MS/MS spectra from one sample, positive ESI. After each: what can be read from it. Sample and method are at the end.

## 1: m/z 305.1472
[70.0656,96] (C4H8N+)
[86.0966,112] (C5H12N+)
[116.0709,111] (C5H10NO2+)
[138.0528,259] (C5H9NNaO2+)
[188.0708,76] (C11H10NO2+)
[208.0948,602] (C9H15NNaO3+)
[259.0865,249]
[277.0967,407]
[278.1003,58]
[305.1469,1000] (C14H22N2NaO4+ (precursor))
-> Likely formula C14H22N2O4 ([M+Na]+, ion C14H22N2NaO4+). Class: Carboxylic acids and derivatives. RT 2.3 min.
Ranked candidates for C14H22N2O4 [M+Na]+: CCCC=CC(=O)NC(C)C(=O)N1CCCC1C(=O)O (in silico), p=11%; none of these, p=89%

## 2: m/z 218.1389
[55.0548,45] (C4H7+)
[59.0496,55] (C3H7O+)
[69.0703,35]
[72.0811,1000] (C4H10N+)
[86.0966,138]
[104.0706,35]
[118.0864,322] (C5H12NO2+)
[120.0806,36]
[171.1132,67]
[172.1334,463] (C9H18NO2+)
-> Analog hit: methyl 2-[(2-hydroxy-3-methylbutanoyl)amino]-3-methylbutanoate [IIN-based: Match] | COC(=O)C(NC(=O)C(O)C(C)C)C(C)C | [M+H]+ | delta -14.0157 | -CH2. Likely C10H19NO4, observed as [M+H]+. Probably one CH2 fewer (demethylated form or lower homolog); the site is not known. The link is tentative. RT 2.3 min.

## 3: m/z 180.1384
[71.0495,72] (C4H7O+)
[84.0809,86] (C5H10N+)
[91.0310,73]
[102.0914,481] (C5H12NO+)
[110.0602,314] (C6H8NO+)
[120.0576,261] (C8H8O+•)
[122.0545,102]
[124.0758,73] (C7H10NO+)
[163.1483,99]
[180.1384,1000] (C11H18NO+ (precursor))
-> Composition C11H18NO+; not identified further. RT 2.4 min.

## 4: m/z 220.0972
[55.0184,81] (C3H3O+)
[59.0496,23]
[72.0810,27]
[86.0965,25]
[120.0809,1000] (C8H10N+)
[121.0844,36]
[166.0867,24]
[174.0916,417] (C11H12NO+)
[175.0951,25]
[220.0963,125] (C12H14NO3+ (precursor))
-> Composition C12H14NO3+; not identified further. Class: Carboxylic acids and derivatives. RT 2.3 min.

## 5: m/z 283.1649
[70.0655,178] (C4H8N+)
[86.0966,94] (C5H12N+)
[89.0598,21]
[97.0649,122] (C6H9O+)
[116.0707,1000] (C5H10NO2+)
[117.0743,19]
[120.0810,31]
[126.0913,20]
[140.1071,238] (C8H14NO+)
[168.1022,79] (C9H14NO2+)
-> Likely formula C14H22N2O4 ([M+H]+, ion C14H23N2O4+). RT 2.3 min.
Ranked candidates for C14H22N2O4 [M+H]+: CCCC=CC(=O)NC(C)C(=O)N1CCCC1C(=O)O (in silico), p=11%; C=CC(=O)NC(C(=O)N1CCCC1C(=O)O)C(C)CC (in silico), p=3%; none of these, p=86%

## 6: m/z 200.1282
[55.0548,274] (C4H7+)
[57.0704,79] (C4H9+)
[72.0811,1000] (C4H10N+)
[83.0494,637] (C5H7O+)
[86.0965,119] (C5H12N+)
[116.0707,184] (C5H10NO2+)
[118.0864,368] (C5H12NO2+)
[128.9509,75]
[146.9616,60]
[154.1228,260] (C9H16NO+)
-> Likely formula C10H17NO3 ([M+H]+, ion C10H18NO3+). RT 2.2 min.

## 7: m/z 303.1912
[72.0811,187] (C4H10N+)
[86.0966,1000] (C5H12N+)
[104.0531,74]
[131.0494,75] (C9H7O+)
[132.1020,255] (C6H14NO2+)
[144.1021,405] (C7H14NO2+)
[186.1490,451] (C10H20NO2+)
[200.1100,64]
[200.1647,359] (C11H22NO2+)
[214.1438,72] (C11H20NO3+)
-> Composition C14H27N2O5+; not identified further. This ion alone may not settle the call. RT 2.4 min.

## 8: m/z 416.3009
[58.0657,43] (C3H8N+)
[70.0655,81] (C4H8N+)
[72.0811,97] (C4H10N+)
[86.0966,154] (C5H12N+)
[89.0598,47]
[151.0756,46] (C9H11O2+)
[238.1803,63] (C14H24NO2+)
[256.1908,426] (C14H26NO3+)
[282.2060,93] (C16H28NO3+)
[416.3011,1000] (C22H42NO6+ (precursor))
-> Level 4: C22H41NO6 | [M+H]+. RT 2.2 min.

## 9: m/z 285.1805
[72.0811,502] (C4H10N+)
[86.0966,1000] (C5H12N+)
[112.0758,181] (C6H10NO+)
[126.0915,560] (C7H12NO+)
[132.1021,202] (C6H14NO2+)
[140.1071,312] (C8H14NO+)
[154.0865,97] (C8H12NO2+)
[168.1021,84] (C9H14NO2+)
[168.1385,735] (C10H18NO+)
[196.1334,221] (C11H18NO2+)
-> Likely formula C14H24N2O4 ([M+H]+, ion C14H25N2O4+). RT 2.4 min.

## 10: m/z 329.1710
[55.0548,84] (C4H7+)
[70.0655,157] (C4H8N+)
[72.0811,360] (C4H10N+)
[83.0494,909] (C5H7O+)
[86.0966,484] (C5H12N+)
[152.1075,73] (C9H14NO+)
[168.1386,1000] (C10H18NO+)
[195.1495,110] (C11H19N2O+)
[196.1336,344] (C11H18NO2+)
[213.1602,147] (C11H21N2O2+)
-> Likely formula C15H24N2O6 ([M+H]+, ion C15H25N2O6+). RT 2.4 min.

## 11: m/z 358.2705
[73.0287,189] (C3H5O2+)
[80.0547,174]
[86.0966,445] (C5H12N+)
[87.0442,82] (C4H7O2+)
[89.0598,1000]
[102.0676,131]
[124.0809,75]
[133.0861,502]
[177.1124,169]
[199.1807,137] (C11H23N2O+)
-> Likely formula C18H35N3O4 ([M+H]+, ion C18H36N3O4+). RT 2.2 min.

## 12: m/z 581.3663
[70.0655,674] (C4H8N+)
[72.0811,365] (C4H10N+)
[86.0966,250] (C5H12N+)
[127.0867,345] (C6H11N2O+)
[155.0817,1000] (C7H11N2O2+)
[215.1394,864] (C10H19N2O3+)
[226.1554,290] (C11H20N3O2+)
[254.1500,764] (C12H20N3O3+)
[339.2399,425] (C17H31N4O3+)
[367.2344,323] (C18H31N4O4+)
-> Likely formula C28H48N6O7 ([M+H]+, ion C28H49N6O7+). RT 2.2 min.

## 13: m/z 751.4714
[70.0655,1000] (C4H8N+)
[72.0812,425] (C4H10N+)
[86.0965,480] (C5H12N+)
[155.0818,433] (C7H11N2O2+)
[169.1338,875] (C9H17N2O+)
[197.1286,432] (C10H17N2O2+)
[215.1394,516] (C10H19N2O3+)
[297.1922,395]
[325.1876,383]
[537.3395,506] (C26H45N6O6+)
-> Likely formula C36H62N8O9 ([M+H]+, ion C36H63N8O9+). Class: Polypeptides. RT 2.3 min.

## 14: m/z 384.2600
[59.0497,310] (C3H7O+)
[70.0655,390] (C4H8N+)
[72.0812,165] (C4H10N+)
[86.0966,595] (C5H12N+)
[97.0649,336] (C6H9O+)
[131.0704,395] (C6H11O3+)
[175.1193,502] (C6H15N4O2+)
[182.1543,293] (C11H20NO+)
[271.1764,604] (C12H23N4O3+)
[384.2611,1000] (C18H34N5O4+ (precursor))
-> Likely formula C18H33N5O4 ([M+H]+, ion C18H34N5O4+). RT 2.4 min.

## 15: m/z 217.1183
[59.0497,97] (C3H7O+)
[69.0703,81] (C5H9+)
[70.0654,47] (C4H8N+)
[72.0812,43] (C4H10N+)
[86.0966,173] (C5H12N+)
[103.0503,113] (C3H7N2O2+)
[115.0504,307] (C4H7N2O2+)
[171.1131,1000] (C8H15N2O2+)
[172.0774,66]
[172.1334,43]
-> Likely formula C9H16N2O4 ([M+H]+, ion C9H17N2O4+). RT 2.4 min.

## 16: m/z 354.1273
[59.0496,463] (C3H7O+)
[84.0809,137] (C5H10N+)
[86.0966,79] (C5H12N+)
[117.0911,111] (C6H13O2+)
[131.0704,307]
[210.0375,167] (C13H8NS+)
[221.1076,204] (C15H13N2+)
[253.0794,605] (C15H13N2S+)
[279.0949,89] (C17H15N2S+)
[354.1274,1000] (C19H20N3O2S+ (precursor))
-> Likely formula C19H19N3O2S ([M+H]+, ion C19H20N3O2S+). Class: Benzothiazepines. RT 2.5 min.
Ranked candidates for C19H19N3O2S [M+H]+: O=C(O)CN1CCN(C2=Nc3ccccc3Sc3ccccc32)CC1 (in silico), p=22%; none of these, p=78%

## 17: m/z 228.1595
[69.0702,547] (C5H9+)
[72.0447,690]
[86.0966,1000] (C5H12N+)
[97.0649,45] (C6H9O+)
[98.0602,58]
[126.0913,58] (C7H12NO+)
[127.0994,52]
[132.1020,952] (C6H14NO2+)
[182.1542,299] (C11H20NO+)
[228.1596,772] (C12H22NO3+ (precursor))
-> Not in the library, but it fragments like FA 8:2 amide of leucine offset by -26.0157 = -C2H2. That gives C12H21NO3 ([M+H]+). The link is tentative. RT 2.2 min.

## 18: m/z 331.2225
[70.0655,385] (C4H8N+)
[72.0811,1000] (C4H10N+)
[86.0965,523] (C5H12N+)
[116.0707,185] (C5H10NO2+)
[154.1228,367] (C9H16NO+)
[168.1385,304] (C10H18NO+)
[172.1333,946] (C9H18NO2+)
[196.1336,187] (C11H18NO2+)
[200.1282,385] (C10H18NO3+)
[234.1103,195]
-> Likely formula C16H30N2O5 ([M+H]+, ion C16H31N2O5+). RT 2.4 min.

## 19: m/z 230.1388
[69.0703,90] (C5H9+)
[70.0655,1000] (C4H8N+)
[72.0811,144] (C4H10N+)
[84.0809,120] (C5H10N+)
[86.0966,135] (C5H12N+)
[116.0707,945] (C5H10NO2+)
[130.0864,288] (C6H12NO2+)
[184.1335,254] (C10H18NO2+)
[212.1281,89] (C11H18NO3+)
[230.1391,257] (C11H20NO4+ (precursor))
-> Likely formula C11H19NO4 ([M+H]+, ion C11H20NO4+). RT 2.2 min.
Ranked candidates for C11H19NO4 [M+H]+: CCCC(O)CC(=O)N1CCCC1C(=O)O (in silico), p=9%; CC(C)CC(O)C(=O)N1CCCC1C(=O)O (in silico), p=5%; none of these, p=86%

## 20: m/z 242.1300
[57.0704,47] (C4H9+ (*C(C)(C)C))
[70.0655,38]
[85.0650,14]
[130.0864,20]
[151.0314,29]
[168.0578,1000] (C9H11ClN+)
[169.0613,36]
[186.0683,190] (C9H13ClNO+ (*NC(C)C(O)c1cccc(Cl)c1))
[197.1292,15]
[242.1313,130] (C13H21ClNO+ (precursor))
-> threo-Dihydrobupropion, CC(NC(C)(C)C)C(O)c1cccc(Cl)c1; C13H20ClNO, [M+H]+. No standard was run. Class: Benzene and substituted derivatives. RT 2.4 min.
Ranked candidates for C13H20ClNO [M+H]+: threo-Dihydrobupropion, CC(NC(C)(C)C)C(O)c1cccc(Cl)c1, p=96%; none of these, p=4%

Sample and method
Source given for the study: environmental samples
Mass spectrometer: Q Exactive
Preparation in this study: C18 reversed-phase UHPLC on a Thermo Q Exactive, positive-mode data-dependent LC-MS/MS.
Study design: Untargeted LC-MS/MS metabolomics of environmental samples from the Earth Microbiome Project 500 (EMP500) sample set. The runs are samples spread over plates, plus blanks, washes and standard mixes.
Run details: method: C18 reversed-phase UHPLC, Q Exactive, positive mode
Title: EMP 500 Metabolomics
Accession: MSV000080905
